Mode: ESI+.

{"spectrum": 1, "selectedIonMz": 233.2266, "chargeState": "1+", "m_z": [55.055,56.965,67.055,69.070,71.086,79.054,81.070,83.086,93.070,95.086,99.080,107.086,109.101,121.101,123.117,131.002,135.117,137.132,149.012,149.133,151.148,163.148,175.088,184.093,193.098,212.106,221.112,233.226], "int": [0.12,0.11,0.61,0.10,0.18,0.16,0.81,0.12,0.26,0.82,0.10,0.20,0.37,0.52,0.15,0.19,0.52,0.13,0.25,0.25,0.14,0.11,0.18,0.34,0.10,0.66,0.38,1.00], "annotation": ["C4H7+","","C5H7+","C5H9+","C5H11+","C6H7+","C6H9+","C6H11+","C7H9+","C7H11+","","C8H11+","C8H13+","C9H13+","C9H15+","","C10H15+","C10H17+","","C11H17+","C11H19+","C12H19+","","","","","","C17H29+ (precursor)"]}
Composition C17H29+; not identified further. (p = 1.00). Observed at 5.6 min.
Structure candidates for C17H30O [M+H-H2O]+, most likely first: heptadeca-7,9,12-trien-6-ol, CCCCC=CCC=CC=CC(O)CCCCC 0.07; C=CCCCCCC(O)C=CC=CCCCCC (in silico) 0.04; something else 0.89

{"spectrum": 2, "selectedIonMz": 370.2942, "chargeState": "1+", "m_z": [57.034,60.081,67.055,69.070,71.086,72.089,79.054,81.070,83.086,85.029,93.070,95.086,97.101,98.105,99.080,100.084,103.039,107.085,109.101,121.102,125.096,135.117,279.235,293.211,294.214,295.217,296.221,370.295], "int": [0.05,0.08,0.19,0.23,0.25,0.08,0.09,0.28,0.20,1.00,0.18,0.26,0.18,0.05,0.19,0.05,0.05,0.06,0.20,0.15,0.08,0.18,0.05,0.09,0.25,0.74,0.20,0.41], "annotation": ["C3H5O+","C3H10N+","C5H7+","C5H9+","C5H11+","","C6H7+","C6H9+","C6H11+","C4H5O2+","C7H9+","C7H11+","C7H13+","","C6H11O+","","C4H7O3+","C8H11+","C8H13+","C9H13+","C8H13O+","C10H15+","","C18H29O3+","","","","C21H40NO4+ (precursor)"]}
[M+H]+ of CAR 14:1, C21H39NO4 (rule-based lipid annotation). Double-bond position and branching are not determined. Observed at 5.7 min.

{"spectrum": 3, "selectedIonMz": 518.3242, "chargeState": "1+", "m_z": [60.081,86.097,104.107,125.000,184.073,225.943,432.364,481.722], "int": [0.03,0.18,0.77,0.08,1.00,0.03,0.04,0.04], "annotation": ["","C5H12N+","C5H14NO+","C2H6O4P+","C5H15NO4P+","","",""]}
Level 3: LPC 18:3 | C26H48NO7P | [M+H]+. The chain is known only by its carbons and double bonds. Observed at 5.7 min.

{"spectrum": 4, "selectedIonMz": 367.2478, "chargeState": "1+", "m_z": [55.018,55.055,57.034,67.055,69.070,71.086,79.054,81.070,83.086,91.054,93.070,95.086,97.101,99.080,105.070,107.086,109.101,119.086,121.101,125.096,133.101,135.117,137.096,151.112,275.200,293.211,294.214,367.248], "int": [0.08,0.11,0.05,0.14,0.14,0.23,0.09,0.17,0.06,0.09,0.12,0.11,0.10,0.20,0.06,0.10,0.10,0.05,0.06,0.19,0.12,0.05,0.07,0.07,0.19,1.00,0.08,0.39], "annotation": ["","C4H7+","","C5H7+","C5H9+","","C6H7+","C6H9+","C6H11+","C7H7+","C7H9+","C7H11+","C7H13+","","C8H9+","C8H11+","C8H13+","C9H11+","C9H13+","C8H13O+","C10H13+","C10H15+","C9H13O+","C10H15O+","C18H27O2+","C18H29O3+","","C21H35O5+ (precursor)"]}
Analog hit: FA 18:2;O3 | [M+H-H2O]+ | delta +56.0262 | +C3H4O. Ion formula C21H35O5+. The formula is firmer than the structure. Observed at 5.7 min.

{"spectrum": 5, "selectedIonMz": 291.2313, "chargeState": "1+", "m_z": [67.055,71.086,79.054,81.070,85.065,93.070,95.085,99.080,105.070,107.085,119.085,121.101,133.101,135.117,147.117,149.133,151.112,161.132,163.148,175.112,175.148,193.123,217.195,241.195,245.190,259.205,273.184,291.232], "int": [0.30,0.39,0.33,0.49,0.21,0.60,0.49,0.40,0.20,0.47,0.28,0.59,0.28,0.43,0.29,0.43,0.17,0.18,0.22,0.24,0.17,0.27,0.26,0.19,0.18,0.23,0.22,1.00], "annotation": ["C5H7+","C5H11+","C6H7+","C6H9+","C5H9O+","C7H9+","C7H11+","C6H11O+","C8H9+","C8H11+","C9H11+","C9H13+","C10H13+","C10H15+","C11H15+","C11H17+","C10H15O+","C12H17+","C12H19+","C12H15O+","C13H19+","C12H17O2+","C16H25+","C18H25+","C17H25O+","C18H27O+","","C19H31O2+ (precursor)"]}
Composition C19H31O2+; not identified further. (p = 1.00). Observed at 5.7 min.

{"spectrum": 6, "selectedIonMz": 321.2053, "chargeState": "1+", "m_z": [57.034,67.055,79.054,81.070,83.049,91.054,93.070,95.049,95.085,107.049,107.086,109.065,111.044,119.086,121.065,133.101,135.080,159.081,161.096,165.091,179.107,233.154,243.174,261.185,271.169,289.180,290.183,321.206], "int": [0.17,0.14,0.11,0.23,0.15,0.10,0.12,0.09,0.11,0.09,0.10,0.19,0.18,0.12,0.11,0.10,0.11,0.10,0.11,0.08,0.07,0.12,0.08,0.14,0.10,1.00,0.08,0.51], "annotation": ["C3H5O+","C5H7+","C6H7+","C6H9+","C5H7O+","C7H7+","C7H9+","C6H7O+","C7H11+","C7H7O+","C8H11+","C7H9O+","C6H7O2+","C9H11+","C8H9O+","C10H13+","C9H11O+","C11H11O+","C11H13O+","C10H13O2+","C11H15O2+","C15H21O2+","C17H23O+","C17H25O2+","C18H23O2+","C18H25O3+","","C19H29O4+ (precursor)"]}
Composition C19H29O4+; not identified further. (p = 1.00). Observed at 5.8 min.
Structure candidates for C19H28O4 [M+H]+, most likely first: CCC(=O)C=CC1=C(CCCCCCCC(=O)OC)C(=O)CC1 0.11; CCC1=C(C=CC(=O)CCCCCCCC(=O)OC)CCC1=O 0.08; something else 0.81

{"spectrum": 7, "selectedIonMz": 440.3364, "chargeState": "1+", "m_z": [60.081,67.055,81.070,85.029,95.085,109.102,366.147,440.335], "int": [0.13,0.05,0.04,1.00,0.04,0.06,0.03,0.54], "annotation": ["C3H10N+","C5H7+","C6H9+","C4H5O2+","","C8H13+","","C25H46NO5+ (precursor)"]}
Fragments are those of a acylcarnitine. Mass fits CAR 18:2;O, C25H45NO5, as [M+H]+. The places of the oxygens and of any double bond are not determined. Observed at 5.8 min.

{"spectrum": 8, "selectedIonMz": 349.2369, "chargeState": "1+", "m_z": [55.055,57.034,67.055,69.070,79.054,81.070,83.049,91.054,93.070,95.085,97.101,105.070,107.049,107.086,109.101,117.070,119.086,121.101,125.096,131.085,133.101,145.101,147.117,149.096,257.190,275.201,309.172,349.236], "int": [0.23,0.10,0.43,0.14,0.58,0.40,0.18,0.21,0.42,0.27,0.17,0.33,0.09,0.65,0.19,0.09,0.28,0.22,0.28,0.19,0.37,0.17,0.18,0.43,0.09,0.44,0.15,1.00], "annotation": ["C4H7+","C3H5O+","C5H7+","C5H9+","C6H7+","C6H9+","C5H7O+","C7H7+","C7H9+","C7H11+","C7H13+","C8H9+","C7H7O+","C8H11+","C8H13+","C9H9+","C9H11+","C9H13+","C8H13O+","C10H11+","C10H13+","C11H13+","C11H15+","C10H13O+","C18H25O+","C18H27O2+","","C21H33O4+ (precursor)"]}
Composition C21H33O4+; not identified further. (p = 1.00). Observed at 5.8 min.

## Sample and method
Sample origin: Mus musculus
Acquired on: Q Exactive
Preparation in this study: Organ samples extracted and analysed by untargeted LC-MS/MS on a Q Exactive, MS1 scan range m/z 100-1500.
Material: heart
Sex: female
Dataset: ABX 3D Mouse Plates 22-28
Tags: 3DMouse
Accession: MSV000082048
